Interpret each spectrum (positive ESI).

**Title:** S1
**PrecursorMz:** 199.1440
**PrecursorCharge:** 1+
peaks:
- 79.055;3
- 81.070;2
- 83.049;2
- 93.070;5 C7H9+
- 95.049;3
- 95.085;2
- 97.008;3
- 97.065;2
- 100.076;100 C5H10NO+ (C5H9NO lost)
- 106.992;11
- 107.086;5 C8H11+ (C2H8N2O2 lost)
- 111.044;2
- 111.080;2
- 112.076;3
- 121.065;3
- 122.060;3
- 125.003;12
- 125.060;3
- 135.081;7 C9H11O+ (CH8N2O lost)
- 137.060;2
- 139.039;2
- 139.075;6 C8H11O2+ (C2H8N2 lost)
- 139.087;6 C7H11N2O+ (C3H8O lost)
- 140.071;9 C7H10NO2+ (C3H9N lost)
- 153.055;5
- 153.091;4 C9H13O2+ (CH6N2 lost)
- 154.086;5 C8H12NO2+ (C2H7N lost)
- 157.097;2
- 158.003;10
- 163.075;3
- 176.013;3
- 181.083;4
- 181.099;6
- 182.081;3
Interpretation: Ion formula C10H19N2O2+; adduct and structure open. Retention 1.7 min.

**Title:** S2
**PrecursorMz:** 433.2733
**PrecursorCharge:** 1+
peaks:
- 81.070;5 C6H9+
- 85.065;3
- 85.101;49 C6H13+
- 93.070;4
- 95.049;4
- 95.086;5 C7H11+
- 102.037;3
- 105.070;3
- 107.086;5 C8H11+
- 109.065;3
- 109.101;5 C8H13+
- 114.037;4 C5H8NS+
- 119.086;4 C9H11+
- 121.102;5 C9H13+
- 123.080;4 C8H11O+
- 127.148;7 C9H19+
- 131.086;3
- 132.048;9 C5H10NOS+
- 133.101;5 C10H13+
- 135.080;3
- 135.117;3
- 143.086;3
- 145.102;5 C11H13+
- 149.075;9 C5H13N2OS+
- 149.096;3
- 151.075;3
- 157.102;5 C12H13+
- 171.117;3
- 189.127;3
- 226.180;100 C13H24NO2+
- 243.116;4 C11H19N2O2S+
- 261.127;13 C11H21N2O3S+
- 285.198;3
- 303.210;72 C15H31N2O2S+
- 415.263;55 C21H39N2O4S+ (H2O lost)
- 415.323;3
Interpretation: C21H41N2O5S+; most likely C21H40N2O5S as [M+H]+. No structure assigned. Retention 9.6 min.

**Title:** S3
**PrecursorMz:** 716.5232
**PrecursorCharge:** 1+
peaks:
- 79.054;4 C6H7+
- 81.070;20 C6H9+
- 83.086;17 C6H11+
- 93.070;8 C7H9+
- 95.086;18 C7H11+
- 97.101;8 C7H13+
- 107.086;4 C8H11+
- 109.101;8 C8H13+
- 111.117;3
- 121.101;14 C9H13+
- 123.117;6 C9H15+
- 125.096;2
- 135.117;12 C10H15+
- 137.132;3
- 149.133;5 C11H17+
- 219.211;3
- 237.221;4 C16H29O+
- 265.253;4
- 308.295;4 C20H38NO+
- 311.258;2
- 339.290;2
- 575.504;100 C37H67O4+
Interpretation: Level 3: PE 34:2 | C39H74NO8P | [M+H]+. Retention 13.1 min.

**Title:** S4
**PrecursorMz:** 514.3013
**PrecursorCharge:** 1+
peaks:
- 83.049;22 C5H7O+
- 84.081;4
- 89.060;4 C4H9O2+
- 93.070;3
- 95.086;4 C7H11+
- 101.023;6 C4H5O3+
- 101.060;15 C5H9O2+
- 104.107;5
- 107.049;20 C7H7O+
- 107.086;3
- 109.101;3
- 119.070;4 C5H11O3+
- 121.101;3
- 133.101;3
- 149.060;17 C9H9O2+
- 159.081;5 C11H11O+
- 161.081;4 C7H13O4+
- 163.112;29 C11H15O+
- 201.076;7 C9H13O5+
- 205.123;4 C13H17O2+
- 219.087;67 C9H15O6+
- 219.175;27 C15H23O+
- 236.150;3
- 238.217;3
- 239.220;3
- 261.098;3
- 267.123;100 C14H19O5+
- 285.133;16 C14H21O6+
- 323.186;48 C18H27O5+
- 367.139;94
- 379.250;4
- 385.149;5 C18H25O9+
- 423.202;97
- 454.373;4
- 472.384;9
- 479.265;8 C26H39O8+ (H2O + NH3 lost)
Interpretation: C26H44NO9+; most likely C26H40O9 as [M+NH4]+. No structure assigned. Retention 9.6 min.
Chance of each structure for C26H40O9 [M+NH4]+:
  CC(C)(C)c1cc(CCC(=O)OCC(CO)(CO)COC(=O)CCC(=O)O)cc(C(C)(C)C)c1O (in silico) 0.17
  other 0.83

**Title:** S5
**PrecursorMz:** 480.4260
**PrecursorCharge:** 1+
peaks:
- 81.070;3
- 83.086;3
- 85.101;6 C6H13+
- 89.060;67
- 95.086;3
- 97.102;5 C7H13+
- 109.102;3
- 119.085;4 C9H11+
- 133.086;53
- 149.024;12
- 151.097;6 C6H15O4+
- 154.123;24 C9H16NO+
- 163.112;3
- 171.149;17
- 177.113;10
- 181.123;4
- 195.123;4 C8H19O5+
- 239.149;100 C10H23O6+
- 271.261;3
- 298.704;3
- 369.951;3
- 398.753;3
- 480.430;8 precursor
Interpretation: Ion formula C26H58NO6+; adduct and structure open. Retention 11.4 min.

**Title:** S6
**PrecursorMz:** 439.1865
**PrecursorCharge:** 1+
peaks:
- 81.070;4 C6H9+
- 93.070;3
- 95.049;3
- 95.086;4 C7H11+
- 99.044;3
- 105.070;2
- 107.086;4 C8H11+
- 109.065;3
- 109.101;3
- 111.081;2
- 119.086;5 C9H11+
- 121.065;3
- 121.101;4
- 122.096;3
- 123.081;3
- 133.102;3
- 145.101;3
- 147.081;2
- 150.092;100 C9H12NO+
- 159.117;3
- 173.096;3
- 185.097;2
- 188.071;2
- 191.106;2
- 230.082;6 C13H12NO3+
- 242.081;8 C14H12NO3+
- 284.092;11 C16H14NO4+
- 302.103;28 C16H16NO5+
- 358.173;2
- 376.182;3
- 379.165;10 C22H23N2O4+ (C2H4O2 lost)
- 386.206;3
- 397.176;3
- 404.170;5
- 404.217;3
- 421.176;4
Interpretation: Ion formula probably C24H27N2O6+. Retention 7.8 min.

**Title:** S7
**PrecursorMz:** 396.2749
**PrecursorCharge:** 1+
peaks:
- 81.070;45 C6H9+
- 83.086;42 C6H11+
- 89.060;80
- 91.054;26 C7H7+
- 93.070;27 C7H9+
- 95.086;53 C7H11+
- 97.101;22 C7H13+
- 107.086;41 C8H11+
- 109.065;30 C7H9O+
- 109.101;57 C8H13+
- 119.086;100 C9H11+
- 121.065;27 C8H9O+
- 121.101;50 C9H13+
- 123.080;22 C8H11O+
- 123.117;22 C9H15+
- 133.101;34 C10H13+
- 135.081;28 C9H11O+
- 145.101;41 C11H13+
- 147.117;31 C11H15+
- 149.096;28 C10H13O+
- 157.101;32 C12H13+
- 159.117;28 C12H15+
- 161.096;22 C11H13O+
- 171.116;26 C13H15+
- 173.132;50 C13H17+
- 185.096;25 C13H13O+
- 187.148;23 C14H19+
- 195.122;30
- 197.132;24 C15H17+
- 233.154;31 C15H21O2+
- 273.185;24
- 333.211;34
- 343.227;26 C22H31O3+ (2 H2O + NH3 lost)
- 361.200;26
- 361.238;31 C22H33O4+ (H2O + NH3 lost)
- 378.316;85
Interpretation: C22H38NO5+; most likely C22H34O5 as [M+NH4]+. No structure assigned. Retention 9.9 min.
Chance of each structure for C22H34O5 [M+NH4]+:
  CC(=O)OCC1=CC(=O)CC2C1(C)CCC(C)C2(C)CCC(C)CC(=O)O 0.20
  Pleuromutilin, C=CC1(C)CC(OC(=O)CO)C2(C)C(C)CCC3(CCC(=O)C32)C(C)C1O 0.14
  other 0.66

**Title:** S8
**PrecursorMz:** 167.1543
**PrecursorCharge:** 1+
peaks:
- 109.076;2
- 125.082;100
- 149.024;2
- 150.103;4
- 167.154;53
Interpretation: Not annotated. Retention 12.0 min.

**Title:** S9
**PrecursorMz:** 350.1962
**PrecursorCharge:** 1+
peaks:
- 107.086;8 C8H11+
- 119.086;9 C9H11+
- 145.101;10 C11H13+
- 157.102;8 C12H13+
- 159.117;15 C12H15+
- 169.101;8 C13H13+
- 171.117;20 C13H15+
- 173.133;38 C13H17+
- 183.117;9 C14H15+
- 189.091;8 C12H13O2+
- 213.164;17 C16H21+
- 215.180;11 C16H23+
- 223.148;14 C17H19+
- 225.165;8
- 227.143;11 C16H19O+
- 241.124;8
- 241.159;32 C17H21O+
- 251.143;11 C18H19O+ (CH9NO4 lost)
- 255.138;9 C17H19O2+ (C2H9NO3 lost)
- 260.201;29 C17H26NO+ (C2H2O4 lost)
- 268.171;11
- 269.118;10 C17H17O3+ (C2H11NO2 lost)
- 269.154;29 C18H21O2+ (CH7NO3 lost)
- 271.169;8 C18H23O2+ (CH5NO3 lost)
- 286.181;22 C18H24NO2+ (CH2O2 + H2O lost)
- 287.129;13 C17H19O4+ (C2H9NO lost)
- 287.164;32 C18H23O3+ (CH5NO2 lost)
- 297.149;31 C19H21O3+ (2 H2O + NH3 lost)
- 304.192;20
- 315.123;17
- 315.160;55 C19H23O4+ (H2O + NH3 lost)
- 315.195;8
- 332.189;23
- 333.133;24
- 333.170;100 C19H25O5+ (NH3 lost)
- 350.198;67 precursor
Interpretation: Ion formula C19H28NO5+; adduct and structure open. Retention 7.2 min.

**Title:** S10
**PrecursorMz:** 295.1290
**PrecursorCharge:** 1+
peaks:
- 84.045;18 C4H6NO+
- 103.054;3 C8H7+
- 109.065;2
- 110.060;2
- 119.086;2
- 120.081;100 C8H10N+
- 121.065;3
- 124.076;5
- 130.050;7 C5H8NO3+
- 131.049;6 C9H7O+
- 136.076;4
- 138.091;2
- 147.081;2
- 149.060;4 C9H9O2+
- 150.078;25
- 161.096;3
- 166.086;57 C9H12NO2+
- 186.092;9 C12H12NO+
- 188.107;2
- 189.090;3
- 204.102;2
- 206.116;2
- 231.115;2
- 232.097;11 C13H14NO3+ (CH5NO2 lost)
- 234.112;2
- 249.123;5
- 250.107;2
- 250.144;6
- 260.092;2
- 277.119;12
- 277.154;8
- 278.103;11 C14H16NO5+ (NH3 lost)
- 278.139;4
- 295.130;29 precursor
Interpretation: Tentative: Glutamylphenylalanine (C14H18N2O5, [M+H]+), NC(CCC(=O)NC(Cc1ccccc1)C(=O)O)C(=O)O, or a close isomer. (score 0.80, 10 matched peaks). Retention 3.1 min.

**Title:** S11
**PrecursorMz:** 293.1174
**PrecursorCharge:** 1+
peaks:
- 81.070;9 C6H9+
- 93.070;6 C7H9+
- 95.049;4 C6H7O+
- 95.086;12 C7H11+
- 105.070;7 C8H9+
- 107.086;8 C8H11+
- 109.065;5 C7H9O+
- 109.101;12
- 119.086;9 C9H11+
- 121.101;8
- 123.080;4 C8H11O+
- 123.117;5
- 131.086;7 C10H11+
- 133.101;7
- 135.117;5
- 145.102;5 C11H13+
- 147.117;6
- 149.097;5
- 159.117;8
- 163.112;5
- 173.133;5
- 191.143;4
- 204.093;9
- 219.118;33 C17H15+ (C2H2O3 lost)
- 229.102;14 C18H13+ (CH2O2 + H2O lost)
- 229.195;5
- 232.088;22 C17H12O+•
- 247.112;86 C18H15O+ (CH2O2 lost)
- 247.206;8
- 251.143;8
- 257.191;5
- 265.158;5
- 275.107;100 C19H15O2+ (H2O lost)
- 275.139;5
- 275.201;24
- 293.117;53 precursor
Interpretation: Ion formula C19H17O3+; adduct and structure open. Retention 10.1 min.

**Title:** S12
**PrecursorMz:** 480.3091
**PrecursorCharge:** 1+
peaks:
- 86.097;19 C5H12N+
- 89.060;8 C4H9O2+
- 103.075;17 C5H11O2+
- 104.107;85 C5H14NO+
- 105.070;2
- 109.101;2
- 121.101;2
- 125.000;6 C2H6O4P+
- 145.122;4 C8H17O2+
- 184.074;100 C5H15NO4P+
- 297.243;3
- 445.211;3
- 462.298;10 C23H45NO6P+ (H2O lost)
- 480.308;19 precursor
Interpretation: Lipid: LPC 15:1 (C23H46NO7P, [M+H]+). Double-bond position and branching are not determined. Retention 9.8 min.

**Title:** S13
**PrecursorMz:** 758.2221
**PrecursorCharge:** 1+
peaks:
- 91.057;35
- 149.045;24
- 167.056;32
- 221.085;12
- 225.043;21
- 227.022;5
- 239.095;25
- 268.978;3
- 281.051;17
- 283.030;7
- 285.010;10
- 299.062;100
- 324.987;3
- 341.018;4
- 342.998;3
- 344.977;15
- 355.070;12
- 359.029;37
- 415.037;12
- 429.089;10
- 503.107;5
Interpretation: Not annotated. Retention 12.2 min.

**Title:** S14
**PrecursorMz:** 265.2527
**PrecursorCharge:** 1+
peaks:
- 79.054;7 C6H7+
- 81.070;36 C6H9+
- 83.086;34 C6H11+
- 85.065;2 C5H9O+
- 85.101;3 C6H13+
- 93.070;10 C7H9+
- 95.086;42 C7H11+
- 97.065;6 C6H9O+
- 97.101;35 C7H13+
- 99.081;4 C6H11O+
- 107.086;14 C8H11+
- 109.101;23 C8H13+
- 111.080;10 C7H11O+
- 111.117;15 C8H15+
- 113.096;2
- 119.085;2
- 121.101;26 C9H13+
- 123.117;11 C9H15+
- 125.096;5 C8H13O+
- 125.132;3 C9H17+
- 135.117;29 C10H15+
- 137.133;5 C10H17+
- 139.112;3 C9H15O+
- 149.133;17 C11H17+
- 151.149;6 C11H19+
- 153.127;2 C10H17O+
- 163.148;7 C12H19+
- 165.164;6 C12H21+
- 167.144;2
- 177.164;5 C13H21+ (C5H12O lost)
- 191.179;5 C14H23+ (C4H10O lost)
- 205.196;2
- 215.902;2
- 226.045;2
- 247.242;35 C18H31+ (H2O lost)
- 265.253;100 precursor
Interpretation: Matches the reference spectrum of FA 18:1: C18H34O2, ion [M+H-H2O]+. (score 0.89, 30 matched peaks). Retention 11.3 min.

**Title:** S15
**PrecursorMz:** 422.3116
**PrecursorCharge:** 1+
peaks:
- 81.070;14 C6H9+
- 85.101;14 C6H13+
- 93.070;10 C7H9+
- 95.049;8 C6H7O+
- 95.086;19 C7H11+
- 105.070;9 C8H9+
- 107.086;13 C8H11+
- 109.101;10 C8H13+
- 113.096;18 C7H13O+
- 119.086;9 C9H11+
- 121.101;14 C9H13+
- 125.096;11 C8H13O+
- 133.101;12 C10H13+
- 139.112;12 C9H15O+
- 145.101;8 C11H13+
- 147.117;12 C11H15+
- 149.096;9 C10H13O+
- 161.132;7 C12H17+
- 165.128;23 C11H17O+
- 171.117;9 C13H15+
- 183.138;8 C11H19O2+
- 185.117;12 C10H17O3+
- 189.112;8 C9H17O4+
- 259.154;12
- 277.217;100 C18H29O2+
- 295.228;49 C18H31O3+
- 341.175;14
- 351.255;18
- 359.186;13
- 369.169;11
- 369.208;8
- 369.264;33 C21H37O5+ (2 H2O + NH3 lost)
- 387.181;23
- 387.219;9
- 387.273;34
- 405.191;19
Interpretation: C21H44NO7+; most likely C21H40O7 as [M+NH4]+. No structure assigned. Retention 7.8 min.

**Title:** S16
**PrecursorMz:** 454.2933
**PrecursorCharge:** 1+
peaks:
- 81.070;2
- 83.086;3
- 86.097;16 C5H12N+
- 95.086;3
- 104.107;78 C5H14NO+
- 109.101;3
- 125.000;7 C2H6O4P+
- 184.074;100 C5H15NO4P+
- 271.227;4
- 436.282;7 C21H43NO6P+ (H2O lost)
- 454.292;16 precursor
Interpretation: Fragments are those of a lysophosphatidylcholine. Mass fits LPC 13:0, C21H44NO7P, as [M+H]+. Retention 9.3 min.

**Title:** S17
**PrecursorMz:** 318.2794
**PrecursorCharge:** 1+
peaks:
- 81.070;3
- 83.086;2
- 93.070;2
- 95.086;3
- 100.112;37 C6H14N+
- 107.086;3
- 109.101;2
- 119.086;2
- 121.065;2
- 133.101;2
- 145.101;2
- 149.060;2
- 163.112;2
- 177.091;2
- 185.081;2
- 195.066;2
- 219.175;100 C15H23O+ (C6H13N lost)
- 237.113;2
- 255.139;3
- 272.202;2
- 283.133;3
- 283.166;3
- 300.166;3
- 300.201;3
- 300.268;3
- 301.144;3
- 301.181;5
- 318.279;56 precursor
Interpretation: Ion formula C21H36NO+; adduct and structure open. Retention 9.1 min.

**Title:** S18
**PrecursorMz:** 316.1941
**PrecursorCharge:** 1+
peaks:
- 81.070;9 C6H9+
- 83.086;3
- 85.065;4 C5H9O+
- 88.076;4
- 93.070;7 C7H9+
- 95.086;11 C7H11+
- 102.091;7 C5H12NO+
- 106.087;5 C4H12NO2+
- 107.085;6 C8H11+
- 109.065;4
- 109.101;7 C8H13+
- 113.042;5 C6H9S+
- 121.101;7 C9H13+
- 123.117;4
- 127.058;9 C7H11S+
- 133.102;4 C10H13+
- 135.117;14 C10H15+
- 147.118;3
- 149.060;14 C9H9O2+
- 150.063;11
- 157.105;7 C9H17S+
- 169.105;100 C10H17S+
- 181.123;3
- 186.131;31 C10H20NS+
- 187.116;4
- 215.110;98 C11H19O2S+
- 232.137;51 C11H22NO2S+ (C5H8O lost)
- 267.196;36 C16H27O3+ (H3NS lost)
- 270.189;17 C15H28NOS+ (CH2O2 lost)
- 271.169;6
- 280.179;4
- 281.154;4
- 298.188;10
- 298.312;7
- 299.164;4
- 316.196;13 precursor
Interpretation: C16H30NO3S+; most likely C16H29NO3S as [M+H]+. No structure assigned. Retention 10.0 min.

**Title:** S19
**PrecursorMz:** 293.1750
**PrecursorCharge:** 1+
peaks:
- 81.070;7 C6H9+
- 85.065;9
- 93.070;7 C7H9+
- 95.086;8 C7H11+
- 105.070;5 C8H9+
- 107.086;8 C8H11+
- 109.065;6 C7H9O+
- 109.101;9 C8H13+
- 111.081;5 C7H11O+
- 119.086;8 C9H11+
- 121.101;7 C9H13+
- 123.081;4 C8H11O+
- 131.086;5 C10H11+
- 133.101;7 C10H13+
- 135.081;6 C9H11O+
- 135.117;4 C10H15+
- 137.096;5 C9H13O+
- 145.102;7 C11H13+
- 147.117;5 C11H15+
- 149.097;6
- 159.117;7 C12H15+
- 161.133;4 C12H17+
- 163.076;7 C10H11O2+
- 163.112;4 C11H15O+
- 173.133;6 C13H17+
- 177.091;10 C11H13O2+
- 187.148;4
- 219.138;100 C14H19O2+ (C3H6O2 lost)
- 233.154;6 C15H21O2+ (C2H4O2 lost)
- 247.170;7 C16H23O2+ (CH2O2 lost)
- 257.154;4 C17H21O2+ (2 H2O lost)
- 257.191;5
- 261.149;7
- 275.165;11 C17H23O3+ (H2O lost)
- 275.201;12
- 293.175;22 precursor
Interpretation: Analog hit: Walleminone | C=C1CC(O)C(O)C(C)C(=O)CC2C1CC2(C)C | [M+H-H2O]+ | delta +58.0055 | +C2H2O2. That gives C17H25O4+. The formula is firmer than the structure. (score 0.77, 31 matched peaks). Retention 9.4 min.

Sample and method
Source given for the study: environmental samples
Mass spectrometer: Q Exactive
Study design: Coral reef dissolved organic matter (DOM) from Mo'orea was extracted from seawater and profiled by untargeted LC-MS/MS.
Setting: coral reef, Mo'orea
Method: Q Exactive LC-MS/MS, PPL extract
Material: seawater DOM (PPL extract)
Dataset: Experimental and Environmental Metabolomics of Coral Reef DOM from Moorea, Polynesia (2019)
